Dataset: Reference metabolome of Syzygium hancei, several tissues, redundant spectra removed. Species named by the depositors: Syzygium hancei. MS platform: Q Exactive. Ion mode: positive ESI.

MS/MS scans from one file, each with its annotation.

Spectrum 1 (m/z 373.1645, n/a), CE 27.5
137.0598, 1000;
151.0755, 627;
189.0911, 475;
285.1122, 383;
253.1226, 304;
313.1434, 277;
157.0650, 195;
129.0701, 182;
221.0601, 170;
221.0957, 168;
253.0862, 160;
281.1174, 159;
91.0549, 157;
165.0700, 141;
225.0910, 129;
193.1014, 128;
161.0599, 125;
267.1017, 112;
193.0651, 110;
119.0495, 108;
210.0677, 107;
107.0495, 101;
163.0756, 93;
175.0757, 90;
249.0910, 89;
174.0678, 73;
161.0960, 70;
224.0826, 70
The ion is C21H25O6+. Confidence 1.00.
Peak assignments: 91.0549: C7H7+; 107.0495: C7H7O+; 119.0495: C8H7O+; 129.0701: C10H9+; 137.0598: C8H9O2+; 151.0755: C9H11O2+; 157.0650: C11H9O+; 161.0599: C10H9O2+; 161.0960: C11H13O+; 163.0756: C10H11O2+; 165.0700: C13H9+; 175.0757: C11H11O2+; 189.0911: C12H13O2+; 193.0651: C14H9O+; 193.1014: C15H13+; 210.0677: C14H10O2+•; 221.0957: C16H13O+; 225.0910: C15H13O2+; 253.0862: C16H13O3+; 253.1226: C17H17O2+; 267.1017: C17H15O3+; 281.1174: C18H17O3+ (loss of C3H8O3); 285.1122: C17H17O4+ (loss of C4H8O2); 313.1434: C19H21O4+ (loss of C2H4O2)

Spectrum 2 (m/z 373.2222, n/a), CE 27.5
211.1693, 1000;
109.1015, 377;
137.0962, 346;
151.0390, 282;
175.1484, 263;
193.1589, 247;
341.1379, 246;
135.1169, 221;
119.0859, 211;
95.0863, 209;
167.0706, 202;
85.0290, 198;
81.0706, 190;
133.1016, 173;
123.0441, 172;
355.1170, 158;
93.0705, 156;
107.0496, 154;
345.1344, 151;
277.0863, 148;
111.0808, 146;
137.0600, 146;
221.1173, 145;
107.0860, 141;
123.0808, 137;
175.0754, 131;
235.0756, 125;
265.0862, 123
C19H33O7+; most likely C19H32O7 as [M+H]+. No structure assigned. Confidence 0.91.
Peak assignments: 81.0706: C6H9+; 85.0290: C4H5O2+; 93.0705: C7H9+; 95.0863: C7H11+; 107.0496: C7H7O+; 107.0860: C8H11+; 109.1015: C8H13+; 111.0808: C7H11O+; 119.0859: C9H11+; 123.0441: C7H7O2+; 123.0808: C8H11O+; 133.1016: C10H13+; 135.1169: C10H15+; 137.0600: C8H9O2+; 137.0962: C9H13O+; 151.0390: C8H7O3+; 167.0706: C9H11O3+; 175.0754: C11H11O2+; 175.1484: C13H19+; 193.1589: C13H21O+; 211.1693: C13H23O2+

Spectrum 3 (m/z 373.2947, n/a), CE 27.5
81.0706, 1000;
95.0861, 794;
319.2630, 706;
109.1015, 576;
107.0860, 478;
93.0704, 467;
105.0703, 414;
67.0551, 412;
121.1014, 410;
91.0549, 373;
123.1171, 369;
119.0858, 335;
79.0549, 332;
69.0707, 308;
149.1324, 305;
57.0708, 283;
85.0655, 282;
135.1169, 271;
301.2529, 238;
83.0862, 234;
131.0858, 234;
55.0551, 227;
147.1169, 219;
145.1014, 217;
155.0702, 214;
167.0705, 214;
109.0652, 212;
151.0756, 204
C21H41O5+; most likely C21H40O5 as [M+H]+. No structure assigned. Confidence 0.91.
Peak assignments: 55.0551: C4H7+; 57.0708: C4H9+; 67.0551: C5H7+; 69.0707: C5H9+; 79.0549: C6H7+; 81.0706: C6H9+; 83.0862: C6H11+; 85.0655: C5H9O+; 91.0549: C7H7+; 93.0704: C7H9+; 95.0861: C7H11+; 105.0703: C8H9+; 107.0860: C8H11+; 109.0652: C7H9O+; 109.1015: C8H13+; 119.0858: C9H11+; 121.1014: C9H13+; 123.1171: C9H15+; 131.0858: C10H11+; 135.1169: C10H15+; 145.1014: C11H13+; 147.1169: C11H15+; 149.1324: C11H17+; 151.0756: C9H11O2+; 155.0702: C8H11O3+; 167.0705: C9H11O3+; 301.2529: C21H33O+ (loss of H8O4); 319.2630: C21H35O2+ (loss of 3 H2O)

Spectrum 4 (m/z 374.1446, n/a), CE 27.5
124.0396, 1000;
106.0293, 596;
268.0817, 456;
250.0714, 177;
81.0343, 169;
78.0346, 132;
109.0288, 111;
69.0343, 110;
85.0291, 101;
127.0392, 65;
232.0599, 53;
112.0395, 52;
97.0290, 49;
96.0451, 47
C16H24NO9+; most likely C16H23NO9 as [M+H]+. No structure assigned. Confidence 0.97.
Peak assignments: 69.0343: C4H5O+; 78.0346: C5H4N+; 81.0343: C5H5O+; 85.0291: C4H5O2+; 96.0451: C5H6NO+; 97.0290: C5H5O2+; 106.0293: C6H4NO+; 109.0288: C6H5O2+; 112.0395: C5H6NO2+; 124.0396: C6H6NO2+; 127.0392: C6H7O3+; 268.0817: C12H14NO6+

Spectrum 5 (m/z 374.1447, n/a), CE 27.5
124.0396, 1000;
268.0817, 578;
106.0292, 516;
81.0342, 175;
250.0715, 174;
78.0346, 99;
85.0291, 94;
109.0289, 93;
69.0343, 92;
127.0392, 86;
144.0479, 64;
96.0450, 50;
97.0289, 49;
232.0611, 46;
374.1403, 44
C16H24NO9+; most likely C16H23NO9 as [M+H]+. No structure assigned. Confidence 0.97.
Peak assignments: 69.0343: C4H5O+; 78.0346: C5H4N+; 81.0342: C5H5O+; 85.0291: C4H5O2+; 96.0450: C5H6NO+; 97.0289: C5H5O2+; 106.0292: C6H4NO+; 109.0289: C6H5O2+; 124.0396: C6H6NO2+; 127.0392: C6H7O3+; 268.0817: C12H14NO6+

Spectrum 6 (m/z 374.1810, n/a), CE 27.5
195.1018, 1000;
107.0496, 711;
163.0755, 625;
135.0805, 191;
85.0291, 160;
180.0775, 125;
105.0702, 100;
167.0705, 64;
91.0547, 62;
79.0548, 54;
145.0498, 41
C17H28NO8+; most likely C17H24O8 as [M+NH4]+. No structure assigned. Confidence 0.96.
Peak assignments: 79.0548: C6H7+; 85.0291: C4H5O2+; 91.0547: C7H7+; 105.0702: C8H9+; 107.0496: C7H7O+; 135.0805: C9H11O+; 145.0498: C6H9O4+; 163.0755: C10H11O2+; 167.0705: C9H11O3+; 180.0775: C10H12O3+•; 195.1018: C11H15O3+

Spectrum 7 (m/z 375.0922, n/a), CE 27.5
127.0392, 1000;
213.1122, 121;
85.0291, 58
The ion is C15H19O11+. Confidence 1.00.
Peak assignments: 85.0291: C4H5O2+; 127.0392: C6H7O3+; 213.1122: C11H17O4+

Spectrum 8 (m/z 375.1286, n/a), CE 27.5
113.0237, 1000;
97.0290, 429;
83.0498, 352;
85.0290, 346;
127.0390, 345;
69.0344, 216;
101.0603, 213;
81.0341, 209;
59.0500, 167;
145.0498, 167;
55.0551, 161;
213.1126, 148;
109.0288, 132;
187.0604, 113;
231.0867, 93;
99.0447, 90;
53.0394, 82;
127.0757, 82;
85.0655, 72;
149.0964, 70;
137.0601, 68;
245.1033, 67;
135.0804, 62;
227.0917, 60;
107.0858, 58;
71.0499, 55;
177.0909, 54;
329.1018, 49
C16H23O10+; most likely C16H22O10 as [M+H]+. No structure assigned. Confidence 0.95.
Peak assignments: 53.0394: C4H5+; 55.0551: C4H7+; 59.0500: C3H7O+; 69.0344: C4H5O+; 71.0499: C4H7O+; 81.0341: C5H5O+; 83.0498: C5H7O+; 85.0290: C4H5O2+; 85.0655: C5H9O+; 97.0290: C5H5O2+; 99.0447: C5H7O2+; 101.0603: C5H9O2+; 107.0858: C8H11+; 109.0288: C6H5O2+; 113.0237: C5H5O3+; 127.0390: C6H7O3+; 127.0757: C7H11O2+; 135.0804: C9H11O+; 137.0601: C8H9O2+; 145.0498: C6H9O4+; 149.0964: C10H13O+; 177.0909: C11H13O2+; 187.0604: C8H11O5+; 213.1126: C11H17O4+; 227.0917: C11H15O5+; 231.0867: C10H15O6+; 245.1033: C11H17O6+
Possible structures for C16H22O10 [M+H]+ (probability): CC(C)C(O)C(=O)OCC1OC(Oc2coccc2=O)C(O)C(O)C1O (in silico), p=0.10; not listed, p=0.90

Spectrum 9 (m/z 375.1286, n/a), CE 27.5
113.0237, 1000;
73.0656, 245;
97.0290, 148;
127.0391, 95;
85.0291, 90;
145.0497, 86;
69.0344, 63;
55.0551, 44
C16H23O10+; most likely C16H22O10 as [M+H]+. No structure assigned. Confidence 0.99.
Peak assignments: 55.0551: C4H7+; 69.0344: C4H5O+; 73.0656: C4H9O+; 85.0291: C4H5O2+; 97.0290: C5H5O2+; 113.0237: C5H5O3+; 127.0391: C6H7O3+; 145.0497: C6H9O4+
Possible structures for C16H22O10 [M+H]+ (probability): CC(C)C(O)C(=O)OCC1OC(Oc2coccc2=O)C(O)C(O)C1O (in silico), p=0.10; not listed, p=0.90

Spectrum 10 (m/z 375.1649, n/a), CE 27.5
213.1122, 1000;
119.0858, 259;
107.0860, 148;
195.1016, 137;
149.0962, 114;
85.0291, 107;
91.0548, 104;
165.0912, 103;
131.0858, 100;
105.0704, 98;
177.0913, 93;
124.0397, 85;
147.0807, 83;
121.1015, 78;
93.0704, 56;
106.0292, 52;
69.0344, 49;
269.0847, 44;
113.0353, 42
C17H27O9+; most likely C17H26O9 as [M+H]+. No structure assigned. Confidence 0.96.
Peak assignments: 69.0344: C4H5O+; 85.0291: C4H5O2+; 91.0548: C7H7+; 93.0704: C7H9+; 105.0704: C8H9+; 107.0860: C8H11+; 119.0858: C9H11+; 121.1015: C9H13+; 131.0858: C10H11+; 147.0807: C10H11O+; 149.0962: C10H13O+; 165.0912: C10H13O2+; 177.0913: C11H13O2+; 195.1016: C11H15O3+; 213.1122: C11H17O4+

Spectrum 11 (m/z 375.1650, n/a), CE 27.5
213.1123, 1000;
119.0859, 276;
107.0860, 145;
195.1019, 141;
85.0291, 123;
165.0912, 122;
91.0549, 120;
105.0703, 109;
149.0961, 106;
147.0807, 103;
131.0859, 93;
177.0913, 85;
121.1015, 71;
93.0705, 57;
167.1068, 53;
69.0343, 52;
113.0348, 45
C17H27O9+; most likely C17H26O9 as [M+H]+. No structure assigned. Confidence 0.96.
Peak assignments: 69.0343: C4H5O+; 85.0291: C4H5O2+; 91.0549: C7H7+; 93.0705: C7H9+; 105.0703: C8H9+; 107.0860: C8H11+; 119.0859: C9H11+; 121.1015: C9H13+; 131.0859: C10H11+; 147.0807: C10H11O+; 149.0961: C10H13O+; 165.0912: C10H13O2+; 167.1068: C10H15O2+; 177.0913: C11H13O2+; 195.1019: C11H15O3+; 213.1123: C11H17O4+

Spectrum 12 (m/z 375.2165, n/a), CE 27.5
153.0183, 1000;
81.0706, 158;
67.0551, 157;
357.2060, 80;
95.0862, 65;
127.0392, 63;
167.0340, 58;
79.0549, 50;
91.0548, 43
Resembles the [M+CH3CN+H]+ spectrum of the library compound (CC1CC(=O)C2=C(O1)OC1(C)CCC3(O)C(C)(C)CCC(=O)C3(C)C1C2, m/z 404.2431); the precursor differs by -CH3N. (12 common, 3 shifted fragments) Ion formula C22H31O5+. The link is tentative.
Peak assignments: 81.0706: C6H9+; 95.0862: C7H11+; 153.0183: C7H5O4+

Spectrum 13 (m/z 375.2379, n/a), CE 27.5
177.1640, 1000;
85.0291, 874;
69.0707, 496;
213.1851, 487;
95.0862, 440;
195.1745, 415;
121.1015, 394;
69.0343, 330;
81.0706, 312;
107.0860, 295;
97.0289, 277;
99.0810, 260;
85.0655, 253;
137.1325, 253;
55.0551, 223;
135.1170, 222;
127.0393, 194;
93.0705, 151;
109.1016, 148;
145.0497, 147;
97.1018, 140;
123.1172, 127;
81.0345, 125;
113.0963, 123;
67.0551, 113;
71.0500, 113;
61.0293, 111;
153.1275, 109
The ion is C19H35O7+. Confidence 1.00.
Peak assignments: 55.0551: C4H7+; 61.0293: C2H5O2+; 67.0551: C5H7+; 69.0343: C4H5O+; 69.0707: C5H9+; 71.0500: C4H7O+; 81.0345: C5H5O+; 81.0706: C6H9+; 85.0291: C4H5O2+; 85.0655: C5H9O+; 93.0705: C7H9+; 95.0862: C7H11+; 97.0289: C5H5O2+; 97.1018: C7H13+; 99.0810: C6H11O+; 107.0860: C8H11+; 109.1016: C8H13+; 113.0963: C7H13O+; 121.1015: C9H13+; 123.1172: C9H15+; 127.0393: C6H7O3+; 135.1170: C10H15+; 137.1325: C10H17+; 145.0497: C6H9O4+; 153.1275: C10H17O+; 177.1640: C13H21+; 195.1745: C13H23O+; 213.1851: C13H25O2+

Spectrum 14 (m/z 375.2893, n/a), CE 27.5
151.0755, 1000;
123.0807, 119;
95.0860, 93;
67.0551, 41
Tentative composition C24H39O3+. Confidence 0.76.
Peak assignments: 67.0551: C5H7+; 95.0860: C7H11+; 123.0807: C8H11O+; 151.0755: C9H11O2+

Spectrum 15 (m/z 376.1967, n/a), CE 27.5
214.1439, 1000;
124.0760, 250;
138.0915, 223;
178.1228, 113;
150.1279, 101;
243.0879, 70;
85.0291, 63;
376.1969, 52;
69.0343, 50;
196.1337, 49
C17H30NO8+; most likely C17H29NO8 as [M+H]+. No structure assigned. Confidence 0.95.
Peak assignments: 69.0343: C4H5O+; 85.0291: C4H5O2+; 124.0760: C7H10NO+; 138.0915: C8H12NO+; 150.1279: C10H16N+; 178.1228: C11H16NO+; 196.1337: C11H18NO2+; 214.1439: C11H20NO3+; 376.1969: C17H30NO8+ (precursor)

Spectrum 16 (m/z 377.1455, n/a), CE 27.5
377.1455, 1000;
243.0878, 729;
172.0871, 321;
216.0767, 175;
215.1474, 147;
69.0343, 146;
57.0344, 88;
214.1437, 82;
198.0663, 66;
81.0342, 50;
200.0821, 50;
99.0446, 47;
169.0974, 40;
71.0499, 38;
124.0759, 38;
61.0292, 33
[M+H]+ of C17H20N4O6. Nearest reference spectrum Riboflavin, Cc1cc2nc3c(=O)[nH]c(=O)nc-3n(CC(O)C(O)C(O)CO)c2cc1C; the fit is partial, so an isomer is as likely.
Peak assignments: 57.0344: C3H5O+; 61.0292: C2H5O2+; 69.0343: C4H5O+; 71.0499: C4H7O+; 81.0342: C5H5O+; 99.0446: C5H7O2+; 172.0871: C10H10N3+; 198.0663: C11H8N3O+; 200.0821: C11H10N3O+; 216.0767: C11H10N3O2+; 243.0878: C12H11N4O2+; 377.1455: C17H21N4O6+ (precursor)

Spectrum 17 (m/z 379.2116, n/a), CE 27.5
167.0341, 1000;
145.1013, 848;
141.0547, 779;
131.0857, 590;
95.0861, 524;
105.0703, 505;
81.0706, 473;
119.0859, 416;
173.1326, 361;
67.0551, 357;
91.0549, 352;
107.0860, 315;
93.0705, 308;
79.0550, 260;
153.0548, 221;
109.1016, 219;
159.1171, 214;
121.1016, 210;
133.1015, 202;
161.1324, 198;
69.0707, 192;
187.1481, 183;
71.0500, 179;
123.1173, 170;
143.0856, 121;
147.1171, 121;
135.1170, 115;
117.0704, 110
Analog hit: 3-HYDROXY-4-(SUCCIN-2-YL)-CARYOLANE delta-LACTONE | CC12CCC3C(CC3(C)C)C3(C1)OC(=O)CC(C(=O)O)C3CC2 | [M+H]+ | delta +58.0055 | +C2H2O2. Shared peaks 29, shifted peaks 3. That gives C21H30O6 ([M+H]+). Treat the relationship as a lead only.
Peak assignments: 67.0551: C5H7+; 69.0707: C5H9+; 79.0550: C6H7+; 81.0706: C6H9+; 91.0549: C7H7+; 93.0705: C7H9+; 95.0861: C7H11+; 105.0703: C8H9+; 107.0860: C8H11+; 109.1016: C8H13+; 117.0704: C9H9+; 119.0859: C9H11+; 121.1016: C9H13+; 123.1173: C9H15+; 131.0857: C10H11+; 133.1015: C10H13+; 135.1170: C10H15+; 143.0856: C11H11+; 145.1013: C11H13+; 147.1171: C11H15+; 153.0548: C8H9O3+; 159.1171: C12H15+; 161.1324: C12H17+; 173.1326: C13H17+

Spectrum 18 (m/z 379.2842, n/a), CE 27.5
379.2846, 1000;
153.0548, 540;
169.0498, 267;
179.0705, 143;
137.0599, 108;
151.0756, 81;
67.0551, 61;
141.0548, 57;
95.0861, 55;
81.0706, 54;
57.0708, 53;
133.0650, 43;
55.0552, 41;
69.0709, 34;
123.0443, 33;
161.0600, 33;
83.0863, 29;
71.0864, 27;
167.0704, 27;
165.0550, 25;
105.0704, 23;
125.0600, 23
The ion is C23H39O4+. Confidence 0.99.
Peak assignments: 55.0552: C4H7+; 57.0708: C4H9+; 67.0551: C5H7+; 69.0709: C5H9+; 71.0864: C5H11+; 81.0706: C6H9+; 83.0863: C6H11+; 95.0861: C7H11+; 105.0704: C8H9+; 123.0443: C7H7O2+; 125.0600: C7H9O2+; 133.0650: C9H9O+; 137.0599: C8H9O2+; 141.0548: C7H9O3+; 151.0756: C9H11O2+; 153.0548: C8H9O3+; 161.0600: C10H9O2+; 165.0550: C9H9O3+; 167.0704: C9H11O3+; 169.0498: C8H9O4+; 179.0705: C10H11O3+; 379.2846: C23H39O4+ (precursor)

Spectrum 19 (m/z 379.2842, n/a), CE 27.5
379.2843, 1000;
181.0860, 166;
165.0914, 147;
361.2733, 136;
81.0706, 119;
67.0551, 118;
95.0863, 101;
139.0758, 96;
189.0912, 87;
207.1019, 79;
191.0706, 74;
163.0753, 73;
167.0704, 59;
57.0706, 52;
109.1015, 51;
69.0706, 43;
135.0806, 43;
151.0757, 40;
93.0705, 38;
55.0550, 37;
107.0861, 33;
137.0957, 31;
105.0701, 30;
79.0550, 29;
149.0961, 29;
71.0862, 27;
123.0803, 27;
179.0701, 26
The ion is C23H39O4+. Confidence 0.97.
Peak assignments: 55.0550: C4H7+; 57.0706: C4H9+; 67.0551: C5H7+; 69.0706: C5H9+; 71.0862: C5H11+; 79.0550: C6H7+; 81.0706: C6H9+; 93.0705: C7H9+; 95.0863: C7H11+; 105.0701: C8H9+; 107.0861: C8H11+; 109.1015: C8H13+; 123.0803: C8H11O+; 135.0806: C9H11O+; 137.0957: C9H13O+; 139.0758: C8H11O2+; 149.0961: C10H13O+; 151.0757: C9H11O2+; 163.0753: C10H11O2+; 165.0914: C10H13O2+; 167.0704: C9H11O3+; 179.0701: C10H11O3+; 181.0860: C10H13O3+; 189.0912: C12H13O2+; 191.0706: C11H11O3+; 207.1019: C12H15O3+; 361.2733: C23H37O3+ (loss of H2O); 379.2843: C23H39O4+ (precursor)

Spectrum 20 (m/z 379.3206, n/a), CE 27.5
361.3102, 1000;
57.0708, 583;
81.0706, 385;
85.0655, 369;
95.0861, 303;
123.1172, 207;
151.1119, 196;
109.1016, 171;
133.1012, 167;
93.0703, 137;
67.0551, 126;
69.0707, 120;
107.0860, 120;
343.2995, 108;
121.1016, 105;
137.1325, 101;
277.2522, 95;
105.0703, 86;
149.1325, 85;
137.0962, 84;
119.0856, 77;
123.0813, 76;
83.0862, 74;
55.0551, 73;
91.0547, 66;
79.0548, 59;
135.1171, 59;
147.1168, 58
The ion is C24H43O3+. Confidence 0.98.
Peak assignments: 55.0551: C4H7+; 57.0708: C4H9+; 67.0551: C5H7+; 69.0707: C5H9+; 79.0548: C6H7+; 81.0706: C6H9+; 83.0862: C6H11+; 85.0655: C5H9O+; 91.0547: C7H7+; 93.0703: C7H9+; 95.0861: C7H11+; 105.0703: C8H9+; 107.0860: C8H11+; 109.1016: C8H13+; 119.0856: C9H11+; 121.1016: C9H13+; 123.0813: C8H11O+; 123.1172: C9H15+; 133.1012: C10H13+; 135.1171: C10H15+; 137.0962: C9H13O+; 137.1325: C10H17+; 147.1168: C11H15+; 149.1325: C11H17+; 151.1119: C10H15O+; 277.2522: C19H33O+; 343.2995: C24H39O+ (loss of 2 H2O); 361.3102: C24H41O2+ (loss of H2O)
